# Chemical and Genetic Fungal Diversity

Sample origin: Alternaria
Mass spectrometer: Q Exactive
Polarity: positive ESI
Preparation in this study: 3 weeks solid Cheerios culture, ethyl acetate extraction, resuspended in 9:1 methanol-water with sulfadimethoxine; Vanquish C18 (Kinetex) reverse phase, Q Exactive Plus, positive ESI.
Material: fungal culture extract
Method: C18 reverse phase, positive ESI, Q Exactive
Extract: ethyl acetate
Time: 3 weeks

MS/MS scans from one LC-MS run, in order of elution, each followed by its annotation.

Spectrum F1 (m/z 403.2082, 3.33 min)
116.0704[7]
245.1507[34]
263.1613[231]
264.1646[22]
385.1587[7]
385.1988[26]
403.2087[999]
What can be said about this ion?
Ion C21H32NaO6+, likely [M+Na]+ of C21H32O6; structure open.
Assigned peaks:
- m/z 403.2087 precursor
- m/z 385.1988 C21H30NaO5+ (H2O lost)
- m/z 263.1613 C14H24NaO3+ (C7H8O3 lost)
- m/z 245.1507 C14H22NaO2+ (C7H10O4 lost)

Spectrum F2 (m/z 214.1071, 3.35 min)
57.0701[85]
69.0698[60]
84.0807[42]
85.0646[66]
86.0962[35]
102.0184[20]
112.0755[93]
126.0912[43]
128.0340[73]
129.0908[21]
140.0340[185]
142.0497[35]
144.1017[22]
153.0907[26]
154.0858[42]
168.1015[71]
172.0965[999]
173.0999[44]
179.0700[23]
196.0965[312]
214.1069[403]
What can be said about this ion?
Ion C10H16NO4+, likely [M+H]+ of C10H15NO4; structure open.
Assigned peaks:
- m/z 214.1069 precursor
- m/z 196.0965 C10H14NO3+ (H2O lost)
- m/z 172.0965 C8H14NO3+ (C2H2O lost)
- m/z 168.1015 C9H14NO2+ (CH2O2 lost)
- m/z 154.0858 C8H12NO2+ (C2H4O2 lost)
- m/z 140.0340 C6H6NO3+ (C4H10O lost)
- m/z 128.0340 C5H6NO3+ (C5H10O lost)
- m/z 126.0912 C7H12NO+ (C3H4O3 lost)
- m/z 112.0755 C6H10NO+ (C4H6O3 lost)
- m/z 85.0646 C5H9O+ (C5H7NO3 lost)
- m/z 84.0807 C5H10N+ (C5H6O4 lost)
- m/z 69.0698 C5H9+ (C5H7NO4 lost)
- m/z 57.0701 C4H9+ (C6H7NO4 lost)

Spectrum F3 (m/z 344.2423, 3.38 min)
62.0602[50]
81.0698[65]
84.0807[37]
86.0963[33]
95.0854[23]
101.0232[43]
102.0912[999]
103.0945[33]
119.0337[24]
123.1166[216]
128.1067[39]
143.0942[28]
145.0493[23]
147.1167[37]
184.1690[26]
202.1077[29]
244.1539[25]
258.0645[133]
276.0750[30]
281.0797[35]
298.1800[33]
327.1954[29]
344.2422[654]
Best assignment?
Ion C18H34NO5+, likely [M+H]+ of C18H33NO5; structure open. Likely class: Fatty Acyls.
Assigned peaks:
- m/z 344.2422 precursor
- m/z 123.1166 C9H15+
- m/z 102.0912 C5H12NO+
- m/z 101.0232 C4H5O3+
- m/z 81.0698 C6H9+
- m/z 62.0602 C2H8NO+
Candidates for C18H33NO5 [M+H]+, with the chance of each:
- CCCOC(=O)CCC(=O)OC1CC(C)(C)N(CCO)C(C)(C)C1 (in silico) (7%)
- CC(C)OC(=O)CCC(=O)OC1CC(C)(C)N(CCO)C(C)(C)C1 (in silico) (4%)
- something else (89%)

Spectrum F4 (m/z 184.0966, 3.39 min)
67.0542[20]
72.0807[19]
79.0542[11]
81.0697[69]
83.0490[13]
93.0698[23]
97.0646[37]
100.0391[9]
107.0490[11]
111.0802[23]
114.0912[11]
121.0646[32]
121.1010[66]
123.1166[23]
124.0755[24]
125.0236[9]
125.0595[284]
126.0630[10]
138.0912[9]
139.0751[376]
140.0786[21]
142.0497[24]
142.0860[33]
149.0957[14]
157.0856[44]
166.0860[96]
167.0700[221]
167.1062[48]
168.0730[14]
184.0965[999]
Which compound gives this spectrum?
Ion C9H14NO3+, likely [M+H]+ of C9H13NO3; structure open.
Assigned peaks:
- m/z 184.0965 precursor
- m/z 167.0700 C9H11O3+ (NH3 lost)
- m/z 166.0860 C9H12NO2+ (H2O lost)
- m/z 157.0856 C8H13O3+ (HCN lost)
- m/z 142.0860 C7H12NO2+ (C2H2O lost)
- m/z 142.0497 C6H8NO3+ (C3H6 lost)
- m/z 139.0751 C8H11O2+ (CH3NO lost)
- m/z 125.0595 C7H9O2+ (C2H5NO lost)
- m/z 124.0755 C7H10NO+ (C2H4O2 lost)
- m/z 121.0646 C8H9O+ (CH5NO2 lost)
- m/z 111.0802 C7H11O+ (C2H3NO2 lost)
- m/z 97.0646 C6H9O+ (C3H5NO2 lost)
- m/z 93.0698 C7H9+ (C2H5NO3 lost)
- m/z 81.0697 C6H9+ (C3H5NO3 lost)
- m/z 72.0807 C4H10N+ (C5H4O3 lost)
- m/z 67.0542 C5H7+ (C4H7NO3 lost)
Candidates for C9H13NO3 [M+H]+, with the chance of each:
- 3-Aipta, CC(=O)C1=C(O)C(C(C)C)NC1=O (15%)
- something else (85%)

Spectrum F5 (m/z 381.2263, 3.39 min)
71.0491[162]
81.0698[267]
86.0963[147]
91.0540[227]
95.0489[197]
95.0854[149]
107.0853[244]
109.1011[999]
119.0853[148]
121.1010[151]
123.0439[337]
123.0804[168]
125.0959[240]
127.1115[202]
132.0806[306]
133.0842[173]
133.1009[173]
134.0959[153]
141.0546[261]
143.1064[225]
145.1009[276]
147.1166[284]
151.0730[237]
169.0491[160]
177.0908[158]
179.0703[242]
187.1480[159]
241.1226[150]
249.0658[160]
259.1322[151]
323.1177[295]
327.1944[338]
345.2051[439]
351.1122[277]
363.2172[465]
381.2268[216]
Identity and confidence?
Level 4: C21H33O6+.
Assigned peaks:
- m/z 381.2268 precursor
- m/z 363.2172 C21H31O5+ (H2O lost)
- m/z 345.2051 C21H29O4+ (2 H2O lost)
- m/z 327.1944 C21H27O3+ (3 H2O lost)
- m/z 187.1480 C14H19+ (C7H14O6 lost)
- m/z 179.0703 C10H11O3+
- m/z 177.0908 C11H13O2+
- m/z 169.0491 C8H9O4+
- m/z 147.1166 C11H15+
- m/z 145.1009 C11H13+
- m/z 143.1064 C8H15O2+
- m/z 141.0546 C7H9O3+
- m/z 133.1009 C10H13+
- m/z 127.1115 C8H15O+
- m/z 125.0959 C8H13O+
- m/z 123.0804 C8H11O+
- m/z 123.0439 C7H7O2+
- m/z 119.0853 C9H11+
- m/z 109.1011 C8H13+
- m/z 107.0853 C8H11+
- m/z 95.0854 C7H11+
- m/z 95.0489 C6H7O+
- m/z 91.0540 C7H7+
- m/z 81.0698 C6H9+
- m/z 71.0491 C4H7O+

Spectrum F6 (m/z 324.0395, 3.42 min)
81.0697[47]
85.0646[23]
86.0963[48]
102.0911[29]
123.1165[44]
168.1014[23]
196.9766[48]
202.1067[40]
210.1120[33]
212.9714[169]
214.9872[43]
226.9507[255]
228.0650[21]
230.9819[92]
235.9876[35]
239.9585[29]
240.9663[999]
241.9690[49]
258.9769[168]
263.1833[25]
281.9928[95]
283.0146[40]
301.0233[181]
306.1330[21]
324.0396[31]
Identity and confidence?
Unassigned.

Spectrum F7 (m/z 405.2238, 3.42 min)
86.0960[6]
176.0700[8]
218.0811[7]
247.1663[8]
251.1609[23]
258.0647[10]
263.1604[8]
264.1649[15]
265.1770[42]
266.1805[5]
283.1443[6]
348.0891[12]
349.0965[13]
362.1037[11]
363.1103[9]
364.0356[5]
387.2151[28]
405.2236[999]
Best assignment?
Not annotated.

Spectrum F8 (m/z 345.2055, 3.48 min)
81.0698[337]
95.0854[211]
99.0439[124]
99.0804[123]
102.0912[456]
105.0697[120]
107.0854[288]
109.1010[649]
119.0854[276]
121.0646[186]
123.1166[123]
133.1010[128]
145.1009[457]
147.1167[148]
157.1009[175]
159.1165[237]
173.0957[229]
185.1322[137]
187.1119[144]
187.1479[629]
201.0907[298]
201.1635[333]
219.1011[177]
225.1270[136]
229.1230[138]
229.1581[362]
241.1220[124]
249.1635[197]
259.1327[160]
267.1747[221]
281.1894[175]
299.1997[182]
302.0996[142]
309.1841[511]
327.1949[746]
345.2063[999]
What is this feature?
The ion is C21H29O4+.
Assigned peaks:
- m/z 345.2063 precursor
- m/z 327.1949 C21H27O3+ (H2O lost)
- m/z 309.1841 C21H25O2+ (2 H2O lost)
- m/z 299.1997 C20H27O2+ (CH2O2 lost)
- m/z 281.1894 C20H25O+ (CH2O2 + H2O lost)
- m/z 267.1747 C19H23O+ (C2H6O3 lost)
- m/z 259.1327 C16H19O3+ (C5H10O lost)
- m/z 249.1635 C19H21+ (C2H8O4 lost)
- m/z 241.1220 C16H17O2+ (C5H12O2 lost)
- m/z 229.1581 C16H21O+ (C5H8O3 lost)
- m/z 225.1270 C16H17O+ (C5H12O3 lost)
- m/z 219.1011 C13H15O3+ (C8H14O lost)
- m/z 201.1635 C15H21+ (C6H8O4 lost)
- m/z 201.0907 C13H13O2+ (C8H16O2 lost)
- m/z 187.1479 C14H19+ (C7H10O4 lost)
- m/z 187.1119 C13H15O+ (C8H14O3 lost)
- m/z 185.1322 C14H17+ (C7H12O4 lost)
- m/z 173.0957 C12H13O+ (C9H16O3 lost)
- m/z 159.1165 C12H15+ (C9H14O4 lost)
- m/z 157.1009 C12H13+ (C9H16O4 lost)
- m/z 147.1167 C11H15+ (C10H14O4 lost)
- m/z 145.1009 C11H13+
- m/z 133.1010 C10H13+
- m/z 123.1166 C9H15+
- m/z 121.0646 C8H9O+
- m/z 119.0854 C9H11+
- m/z 109.1010 C8H13+
- m/z 107.0854 C8H11+
- m/z 105.0697 C8H9+
- m/z 99.0804 C6H11O+
- m/z 99.0439 C5H7O2+
- m/z 95.0854 C7H11+
- m/z 81.0698 C6H9+

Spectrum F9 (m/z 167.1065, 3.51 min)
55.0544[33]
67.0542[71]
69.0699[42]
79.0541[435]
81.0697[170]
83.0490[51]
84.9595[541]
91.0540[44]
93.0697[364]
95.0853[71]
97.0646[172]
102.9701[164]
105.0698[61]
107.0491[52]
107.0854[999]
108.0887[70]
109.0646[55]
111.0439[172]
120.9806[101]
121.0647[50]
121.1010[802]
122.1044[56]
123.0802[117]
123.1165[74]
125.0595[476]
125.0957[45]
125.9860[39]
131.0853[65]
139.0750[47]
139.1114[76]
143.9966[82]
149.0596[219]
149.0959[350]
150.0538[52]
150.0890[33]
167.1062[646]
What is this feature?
The ion is C10H15O2+.
Assigned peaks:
- m/z 167.1062 precursor
- m/z 149.0959 C10H13O+ (H2O lost)
- m/z 139.1114 C9H15O+ (CO lost)
- m/z 139.0750 C8H11O2+ (C2H4 lost)
- m/z 131.0853 C10H11+ (2 H2O lost)
- m/z 125.0957 C8H13O+ (C2H2O lost)
- m/z 125.0595 C7H9O2+ (C3H6 lost)
- m/z 123.1165 C9H15+ (CO2 lost)
- m/z 123.0802 C8H11O+ (C2H4O lost)
- m/z 121.0647 C8H9O+ (C2H6O lost)
- m/z 111.0439 C6H7O2+ (C4H8 lost)
- m/z 109.0646 C7H9O+ (C3H6O lost)
- m/z 107.0854 C8H11+ (C2H4O2 lost)
- m/z 107.0491 C7H7O+ (C3H8O lost)
- m/z 105.0698 C8H9+ (C2H6O2 lost)
- m/z 97.0646 C6H9O+ (C4H6O lost)
- m/z 95.0853 C7H11+ (C3H4O2 lost)
- m/z 93.0697 C7H9+ (C3H6O2 lost)
- m/z 91.0540 C7H7+ (C3H8O2 lost)
- m/z 83.0490 C5H7O+ (C5H8O lost)
- m/z 81.0697 C6H9+ (C4H6O2 lost)
- m/z 79.0541 C6H7+ (C4H8O2 lost)
- m/z 69.0699 C5H9+ (C5H6O2 lost)
- m/z 67.0542 C5H7+ (C5H8O2 lost)

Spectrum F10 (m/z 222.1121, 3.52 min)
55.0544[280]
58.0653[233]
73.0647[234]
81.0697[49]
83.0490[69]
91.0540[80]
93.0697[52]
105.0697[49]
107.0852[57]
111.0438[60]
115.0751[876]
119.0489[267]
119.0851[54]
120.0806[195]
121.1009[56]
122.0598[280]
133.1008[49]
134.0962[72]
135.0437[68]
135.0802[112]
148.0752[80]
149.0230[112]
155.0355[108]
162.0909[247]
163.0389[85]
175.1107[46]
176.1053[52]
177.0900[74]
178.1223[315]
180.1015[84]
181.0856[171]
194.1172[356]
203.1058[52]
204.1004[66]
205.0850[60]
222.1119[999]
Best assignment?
The ion is C12H16NO3+.
Assigned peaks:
- m/z 222.1119 precursor
- m/z 205.0850 C12H13O3+ (NH3 lost)
- m/z 194.1172 C11H16NO2+ (CO lost)
- m/z 181.0856 C10H13O3+ (C2H3N lost)
- m/z 180.1015 C10H14NO2+ (C2H2O lost)
- m/z 178.1223 C11H16NO+ (CO2 lost)
- m/z 177.0900 C11H13O2+ (CH3NO lost)
- m/z 163.0389 C9H7O3+ (C3H9N lost)
- m/z 162.0909 C10H12NO+ (C2H4O2 lost)
- m/z 149.0230 C8H5O3+ (C4H11N lost)
- m/z 148.0752 C9H10NO+ (C3H6O2 lost)
- m/z 135.0802 C9H11O+ (C3H5NO2 lost)
- m/z 135.0437 C8H7O2+ (C4H9NO lost)
- m/z 134.0962 C9H12N+ (C3H4O3 lost)
- m/z 133.1008 C10H13+ (C2H3NO3 lost)
- m/z 122.0598 C7H8NO+ (C5H8O2 lost)
- m/z 120.0806 C8H10N+ (C4H6O3 lost)
- m/z 119.0851 C9H11+ (C3H5NO3 lost)
- m/z 119.0489 C8H7O+ (C4H9NO2 lost)
- m/z 115.0751 C6H11O2+ (C6H5NO lost)
- m/z 111.0438 C6H7O2+ (C6H9NO lost)
- m/z 107.0852 C8H11+ (C4H5NO3 lost)
- m/z 105.0697 C8H9+ (C4H7NO3 lost)
- m/z 93.0697 C7H9+ (C5H7NO3 lost)
- m/z 91.0540 C7H7+ (C5H9NO3 lost)
- m/z 83.0490 C5H7O+ (C7H9NO2 lost)
- m/z 81.0697 C6H9+ (C6H7NO3 lost)
- m/z 73.0647 C4H9O+ (C8H7NO2 lost)
- m/z 58.0653 C3H8N+ (C9H8O3 lost)
- m/z 55.0544 C4H7+ (C8H9NO3 lost)

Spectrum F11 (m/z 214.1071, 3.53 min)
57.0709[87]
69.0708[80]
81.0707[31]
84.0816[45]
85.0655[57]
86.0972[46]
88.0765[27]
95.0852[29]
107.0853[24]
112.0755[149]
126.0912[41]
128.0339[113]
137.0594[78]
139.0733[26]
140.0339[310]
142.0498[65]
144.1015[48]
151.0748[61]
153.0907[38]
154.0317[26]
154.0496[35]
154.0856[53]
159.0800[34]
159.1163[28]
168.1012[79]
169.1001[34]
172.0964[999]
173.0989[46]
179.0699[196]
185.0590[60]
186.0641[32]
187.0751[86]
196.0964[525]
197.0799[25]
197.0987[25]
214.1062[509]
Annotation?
Ion C10H16NO4+, likely [M+H]+ of C10H15NO4; structure open.
Assigned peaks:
- m/z 214.1062 precursor
- m/z 196.0964 C10H14NO3+ (H2O lost)
- m/z 179.0699 C10H11O3+ (H2O + NH3 lost)
- m/z 172.0964 C8H14NO3+ (C2H2O lost)
- m/z 168.1012 C9H14NO2+ (CH2O2 lost)
- m/z 154.0856 C8H12NO2+ (C2H4O2 lost)
- m/z 151.0748 C9H11O2+ (CH5NO2 lost)
- m/z 144.1015 C7H14NO2+ (C3H2O2 lost)
- m/z 142.0498 C6H8NO3+ (C4H8O lost)
- m/z 140.0339 C6H6NO3+ (C4H10O lost)
- m/z 137.0594 C8H9O2+ (C2H7NO2 lost)
- m/z 128.0339 C5H6NO3+ (C5H10O lost)
- m/z 126.0912 C7H12NO+ (C3H4O3 lost)
- m/z 112.0755 C6H10NO+ (C4H6O3 lost)
- m/z 86.0972 C5H12N+ (C5H4O4 lost)
- m/z 85.0655 C5H9O+ (C5H7NO3 lost)
- m/z 84.0816 C5H10N+ (C5H6O4 lost)

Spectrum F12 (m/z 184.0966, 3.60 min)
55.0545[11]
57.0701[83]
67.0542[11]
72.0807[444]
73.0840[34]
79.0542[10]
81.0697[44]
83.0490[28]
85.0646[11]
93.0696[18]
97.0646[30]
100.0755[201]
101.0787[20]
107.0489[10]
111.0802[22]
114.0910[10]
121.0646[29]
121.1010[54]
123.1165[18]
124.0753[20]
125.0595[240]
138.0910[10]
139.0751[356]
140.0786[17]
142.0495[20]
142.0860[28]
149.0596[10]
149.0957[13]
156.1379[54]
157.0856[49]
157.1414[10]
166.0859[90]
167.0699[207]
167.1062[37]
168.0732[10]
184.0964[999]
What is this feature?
The ion is C9H14NO3+.
Assigned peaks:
- m/z 184.0964 precursor
- m/z 167.0699 C9H11O3+ (NH3 lost)
- m/z 166.0859 C9H12NO2+ (H2O lost)
- m/z 157.0856 C8H13O3+ (HCN lost)
- m/z 142.0860 C7H12NO2+ (C2H2O lost)
- m/z 142.0495 C6H8NO3+ (C3H6 lost)
- m/z 139.0751 C8H11O2+ (CH3NO lost)
- m/z 125.0595 C7H9O2+ (C2H5NO lost)
- m/z 124.0753 C7H10NO+ (C2H4O2 lost)
- m/z 121.0646 C8H9O+ (CH5NO2 lost)
- m/z 111.0802 C7H11O+ (C2H3NO2 lost)
- m/z 100.0755 C5H10NO+ (C4H4O2 lost)
- m/z 97.0646 C6H9O+ (C3H5NO2 lost)
- m/z 93.0696 C7H9+ (C2H5NO3 lost)
- m/z 83.0490 C5H7O+ (C4H7NO2 lost)
- m/z 81.0697 C6H9+ (C3H5NO3 lost)
- m/z 72.0807 C4H10N+ (C5H4O3 lost)
- m/z 57.0701 C4H9+ (C5H5NO3 lost)

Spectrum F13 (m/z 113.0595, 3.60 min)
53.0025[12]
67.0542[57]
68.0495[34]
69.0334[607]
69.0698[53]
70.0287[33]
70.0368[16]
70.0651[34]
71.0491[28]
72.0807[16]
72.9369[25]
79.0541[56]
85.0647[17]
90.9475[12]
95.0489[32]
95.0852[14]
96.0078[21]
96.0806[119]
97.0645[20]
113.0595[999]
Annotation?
The ion is C6H9O2+.
Assigned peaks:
- m/z 113.0595 precursor
- m/z 95.0489 C6H7O+ (H2O lost)
- m/z 71.0491 C4H7O+ (C2H2O lost)
- m/z 69.0698 C5H9+ (CO2 lost)
- m/z 69.0334 C4H5O+ (C2H4O lost)
- m/z 67.0542 C5H7+ (CH2O2 lost)
Candidates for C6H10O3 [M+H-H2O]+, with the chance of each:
- (Hydroxyethyl)methacrylate, C=C(C)C(=O)OCCO (39%)
- something else (61%)

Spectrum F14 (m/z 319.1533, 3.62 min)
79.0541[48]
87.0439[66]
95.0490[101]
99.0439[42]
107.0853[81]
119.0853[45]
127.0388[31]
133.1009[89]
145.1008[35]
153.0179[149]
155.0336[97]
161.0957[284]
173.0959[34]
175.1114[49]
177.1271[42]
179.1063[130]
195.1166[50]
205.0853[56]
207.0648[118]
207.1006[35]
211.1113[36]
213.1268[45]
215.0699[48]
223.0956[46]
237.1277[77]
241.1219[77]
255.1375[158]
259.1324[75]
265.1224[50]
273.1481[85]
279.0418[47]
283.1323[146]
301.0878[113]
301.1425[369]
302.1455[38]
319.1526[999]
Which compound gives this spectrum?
Ion formula probably C18H23O5+.
Assigned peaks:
- m/z 319.1526 precursor
- m/z 301.1425 C18H21O4+ (H2O lost)
- m/z 283.1323 C18H19O3+ (2 H2O lost)
- m/z 273.1481 C17H21O3+ (CH2O2 lost)
- m/z 265.1224 C18H17O2+ (3 H2O lost)
- m/z 259.1324 C16H19O3+ (C2H4O2 lost)
- m/z 255.1375 C17H19O2+ (CH2O2 + H2O lost)
- m/z 241.1219 C16H17O2+ (C2H6O3 lost)
- m/z 237.1277 C17H17O+ (CH6O4 lost)
- m/z 223.0956 C12H15O4+ (C6H8O lost)
- m/z 215.0699 C13H11O3+ (C5H12O2 lost)
- m/z 213.1268 C15H17O+ (C3H6O4 lost)
- m/z 211.1113 C15H15O+ (C3H8O4 lost)
- m/z 207.1006 C12H15O3+ (C6H8O2 lost)
- m/z 207.0648 C11H11O4+ (C7H12O lost)
- m/z 205.0853 C12H13O3+ (C6H10O2 lost)
- m/z 195.1166 C15H15+ (C3H8O5 lost)
- m/z 179.1063 C11H15O2+ (C7H8O3 lost)
- m/z 177.1271 C12H17O+ (C6H6O4 lost)
- m/z 175.1114 C12H15O+ (C6H8O4 lost)
- m/z 173.0959 C12H13O+ (C6H10O4 lost)
- m/z 161.0957 C11H13O+ (C7H10O4 lost)
- m/z 155.0336 C7H7O4+ (C11H16O lost)
- m/z 153.0179 C7H5O4+ (C11H18O lost)
- m/z 145.1008 C11H13+ (C7H10O5 lost)
- m/z 133.1009 C10H13+ (C8H10O5 lost)
- m/z 127.0388 C6H7O3+ (C12H16O2 lost)
- m/z 119.0853 C9H11+
- m/z 107.0853 C8H11+
- m/z 99.0439 C5H7O2+
- m/z 95.0490 C6H7O+
- m/z 87.0439 C4H7O2+
- m/z 79.0541 C6H7+

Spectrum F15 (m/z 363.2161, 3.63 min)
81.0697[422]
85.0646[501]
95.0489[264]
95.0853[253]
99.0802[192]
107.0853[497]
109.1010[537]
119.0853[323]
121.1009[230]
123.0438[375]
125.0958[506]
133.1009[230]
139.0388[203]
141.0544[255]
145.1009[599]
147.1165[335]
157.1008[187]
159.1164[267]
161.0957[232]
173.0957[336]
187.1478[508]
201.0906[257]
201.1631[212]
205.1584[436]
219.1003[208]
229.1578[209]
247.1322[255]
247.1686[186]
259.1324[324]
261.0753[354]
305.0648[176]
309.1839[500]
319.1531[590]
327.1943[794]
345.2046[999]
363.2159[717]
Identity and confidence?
The ion is C21H31O5+.
Assigned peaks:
- m/z 363.2159 precursor
- m/z 345.2046 C21H29O4+ (H2O lost)
- m/z 327.1943 C21H27O3+ (2 H2O lost)
- m/z 319.1531 C18H23O5+ (C3H8 lost)
- m/z 309.1839 C21H25O2+ (3 H2O lost)
- m/z 259.1324 C16H19O3+ (C5H12O2 lost)
- m/z 247.1686 C16H23O2+ (C5H8O3 lost)
- m/z 247.1322 C15H19O3+ (C6H12O2 lost)
- m/z 229.1578 C16H21O+ (C5H10O4 lost)
- m/z 219.1003 C13H15O3+ (C8H16O2 lost)
- m/z 205.1584 C14H21O+ (C7H10O4 lost)
- m/z 201.1631 C15H21+ (C6H10O5 lost)
- m/z 201.0906 C13H13O2+ (C8H18O3 lost)
- m/z 187.1478 C14H19+ (C7H12O5 lost)
- m/z 173.0957 C12H13O+ (C9H18O4 lost)
- m/z 161.0957 C11H13O+
- m/z 159.1164 C12H15+
- m/z 157.1008 C12H13+
- m/z 147.1165 C11H15+
- m/z 145.1009 C11H13+
- m/z 141.0544 C7H9O3+
- m/z 139.0388 C7H7O3+
- m/z 133.1009 C10H13+
- m/z 125.0958 C8H13O+
- m/z 123.0438 C7H7O2+
- m/z 119.0853 C9H11+
- m/z 109.1010 C8H13+
- m/z 107.0853 C8H11+
- m/z 99.0802 C6H11O+
- m/z 95.0853 C7H11+
- m/z 95.0489 C6H7O+
- m/z 85.0646 C5H9O+
- m/z 81.0697 C6H9+

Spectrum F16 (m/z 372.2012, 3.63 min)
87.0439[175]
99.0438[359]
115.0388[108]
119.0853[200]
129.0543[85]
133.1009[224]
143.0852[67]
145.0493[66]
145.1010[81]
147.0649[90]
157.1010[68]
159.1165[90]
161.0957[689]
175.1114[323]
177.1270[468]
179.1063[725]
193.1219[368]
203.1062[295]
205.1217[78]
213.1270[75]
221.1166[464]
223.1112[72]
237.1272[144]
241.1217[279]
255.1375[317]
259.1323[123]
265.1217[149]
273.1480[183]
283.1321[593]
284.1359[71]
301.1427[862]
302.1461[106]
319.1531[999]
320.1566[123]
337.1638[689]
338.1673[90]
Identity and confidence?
Ion C18H30NO7+, likely [M+NH4]+ of C18H26O7; structure open.
Assigned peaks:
- m/z 337.1638 C18H25O6+ (H2O + NH3 lost)
- m/z 319.1531 C18H23O5+ (2 H2O + NH3 lost)
- m/z 301.1427 C18H21O4+ (H9NO3 lost)
- m/z 283.1321 C18H19O3+ (H11NO4 lost)
- m/z 273.1480 C17H21O3+ (CH9NO4 lost)
- m/z 259.1323 C16H19O3+ (C2H11NO4 lost)
- m/z 255.1375 C17H19O2+ (CH11NO5 lost)
- m/z 241.1217 C16H17O2+ (C2H13NO5 lost)
- m/z 237.1272 C17H17O+ (CH13NO6 lost)
- m/z 223.1112 C16H15O+ (C2H15NO6 lost)
- m/z 221.1166 C13H17O3+ (C5H13NO4 lost)
- m/z 213.1270 C15H17O+ (C3H13NO6 lost)
- m/z 205.1217 C13H17O2+ (C5H13NO5 lost)
- m/z 203.1062 C13H15O2+ (C5H15NO5 lost)
- m/z 193.1219 C12H17O2+ (C6H13NO5 lost)
- m/z 179.1063 C11H15O2+ (C7H15NO5 lost)
- m/z 177.1270 C12H17O+ (C6H13NO6 lost)
- m/z 175.1114 C12H15O+ (C6H15NO6 lost)
- m/z 161.0957 C11H13O+
- m/z 159.1165 C12H15+
- m/z 157.1010 C12H13+
- m/z 147.0649 C6H11O4+
- m/z 145.1010 C11H13+
- m/z 145.0493 C6H9O4+
- m/z 143.0852 C11H11+
- m/z 133.1009 C10H13+
- m/z 129.0543 C6H9O3+
- m/z 119.0853 C9H11+
- m/z 115.0388 C5H7O3+
- m/z 99.0438 C5H7O2+
- m/z 87.0439 C4H7O2+

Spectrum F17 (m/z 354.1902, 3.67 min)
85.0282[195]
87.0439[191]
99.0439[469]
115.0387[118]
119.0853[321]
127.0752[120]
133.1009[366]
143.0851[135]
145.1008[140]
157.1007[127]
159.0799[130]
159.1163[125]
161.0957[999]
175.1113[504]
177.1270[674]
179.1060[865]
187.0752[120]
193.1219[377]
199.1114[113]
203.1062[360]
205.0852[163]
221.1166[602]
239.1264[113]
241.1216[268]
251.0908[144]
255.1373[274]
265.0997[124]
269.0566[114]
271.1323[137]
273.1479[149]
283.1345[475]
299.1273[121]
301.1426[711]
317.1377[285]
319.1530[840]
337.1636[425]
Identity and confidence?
Ion C18H28NO6+, likely [M+NH4]+ of C18H24O6; structure open.
Assigned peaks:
- m/z 337.1636 C18H25O6+ (NH3 lost)
- m/z 319.1530 C18H23O5+ (H2O + NH3 lost)
- m/z 301.1426 C18H21O4+ (2 H2O + NH3 lost)
- m/z 273.1479 C17H21O3+ (CH7NO3 lost)
- m/z 271.1323 C17H19O3+ (CH9NO3 lost)
- m/z 255.1373 C17H19O2+ (CH9NO4 lost)
- m/z 251.0908 C13H15O5+ (C5H13NO lost)
- m/z 241.1216 C16H17O2+ (C2H11NO4 lost)
- m/z 239.1264 C13H19O4+ (C5H9NO2 lost)
- m/z 221.1166 C13H17O3+ (C5H11NO3 lost)
- m/z 205.0852 C12H13O3+ (C6H15NO3 lost)
- m/z 203.1062 C13H15O2+ (C5H13NO4 lost)
- m/z 193.1219 C12H17O2+ (C6H11NO4 lost)
- m/z 187.0752 C12H11O2+ (C6H17NO4 lost)
- m/z 179.1060 C11H15O2+ (C7H13NO4 lost)
- m/z 177.1270 C12H17O+ (C6H11NO5 lost)
- m/z 175.1113 C12H15O+ (C6H13NO5 lost)
- m/z 161.0957 C11H13O+ (C7H15NO5 lost)
- m/z 159.1163 C12H15+ (C6H13NO6 lost)
- m/z 159.0799 C11H11O+ (C7H17NO5 lost)
- m/z 157.1007 C12H13+ (C6H15NO6 lost)
- m/z 145.1008 C11H13+
- m/z 143.0851 C11H11+
- m/z 133.1009 C10H13+
- m/z 127.0752 C7H11O2+
- m/z 119.0853 C9H11+
- m/z 115.0387 C5H7O3+
- m/z 99.0439 C5H7O2+
- m/z 87.0439 C4H7O2+
- m/z 85.0282 C4H5O2+

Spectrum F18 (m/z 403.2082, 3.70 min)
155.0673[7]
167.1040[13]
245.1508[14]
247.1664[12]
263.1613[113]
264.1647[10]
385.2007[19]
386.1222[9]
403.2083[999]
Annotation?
Ion C21H32NaO6+, likely [M+Na]+ of C21H32O6; structure open.
Assigned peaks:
- m/z 403.2083 precursor
- m/z 263.1613 C14H24NaO3+ (C7H8O3 lost)
- m/z 247.1664 C14H24NaO2+ (C7H8O4 lost)
- m/z 245.1508 C14H22NaO2+ (C7H10O4 lost)
- m/z 167.1040 C8H16NaO2+
- m/z 155.0673 C6H12NaO3+
